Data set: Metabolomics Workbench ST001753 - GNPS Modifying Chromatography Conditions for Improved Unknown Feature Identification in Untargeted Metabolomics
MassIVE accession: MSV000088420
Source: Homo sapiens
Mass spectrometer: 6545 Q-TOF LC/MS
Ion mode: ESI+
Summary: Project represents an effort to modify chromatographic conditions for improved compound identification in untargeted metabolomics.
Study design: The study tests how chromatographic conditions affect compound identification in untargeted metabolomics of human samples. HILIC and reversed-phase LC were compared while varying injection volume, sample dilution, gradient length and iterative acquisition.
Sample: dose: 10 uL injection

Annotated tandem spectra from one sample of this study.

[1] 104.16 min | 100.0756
41.0393;58[C3H5+ loss of C2H5NO] 44.0498;100[C2H6N+ loss of C3H4O] 53.0385;18[C4H5+ loss of CH5NO] 55.0546;36[C4H7+ loss of CH3NO] 58.0284;43[C2H4NO+ loss of C3H6] 58.0651;12[C3H8N+ loss of C2H2O] 72.0805;79[C4H10N+ loss of CO] 83.0449;8 83.0840;30 100.0752;70[C5H10NO+ precursor]
-> Ion C5H10NO+, likely [M+H]+ of C5H9NO; structure open. (p = 0.97)

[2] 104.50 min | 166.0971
84.0607;5 93.0550;10 107.0581;7 110.0611;10 123.0784;12[C6H9N3+•] 124.0871;100[C6H10N3+ loss of C2H2O] 126.0927;3 138.1288;3 148.0757;13 149.0698;10[C8H9N2O+ loss of NH3] 166.0957;5[C8H12N3O+ precursor]
-> Ion C8H12N3O+, likely [M+H]+ of C8H11N3O; structure open. (p = 0.94).
Ranked candidates for C8H11N3O [M+H]+: 0.07 CC(=O)Nc1cc(C)cc(N)n1 (in silico) | 0.05 CC(=O)Nc1nc(N)ccc1C (in silico) | 0.05 CC(=O)Nc1ccc(C)c(N)n1 (in silico) | 0.04 N-(2,4-diaminophenyl)acetamide, CC(=O)Nc1ccc(N)cc1N | 0.79 none of these

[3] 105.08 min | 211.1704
41.0391;11[C3H5+] 43.0537;52[C3H7+] 55.0543;70[C4H7+] 67.0543;96[C5H7+] 69.0687;39 81.0696;28[C6H9+] 83.0831;8 91.0538;19[C7H7+] 95.0849;100[C7H11+] 97.1019;16[C7H13+] 105.0694;37[C8H9+] 109.1004;78[C8H13+] 117.0700;14 129.0906;17[C7H13O2+ loss of C6H10] 133.0999;22 135.1164;24[C10H15+ loss of C3H8O2] 166.1359;9 194.1512;8
-> The ion is C13H23O2+. (p = 1.00)

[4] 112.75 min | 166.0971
124.0873;100[C6H10N3+ loss of C2H2O] 125.0668;22 148.1084;4 166.0953;24[C8H12N3O+ precursor]
-> Ion C8H12N3O+, likely [M+H]+ of C8H11N3O; structure open. Likely class: Organonitrogen compounds. (p = 0.98).
Ranked candidates for C8H11N3O [M+H]+: 0.05 N-(4,6-dimethylpyrimidin-2-yl)acetamide, CC(=O)Nc1nc(C)cc(C)n1 | 0.05 N-(2,5-dimethylpyrimidin-4-yl)acetamide, CC(=O)Nc1nc(C)ncc1C (in silico) | 0.90 none of these
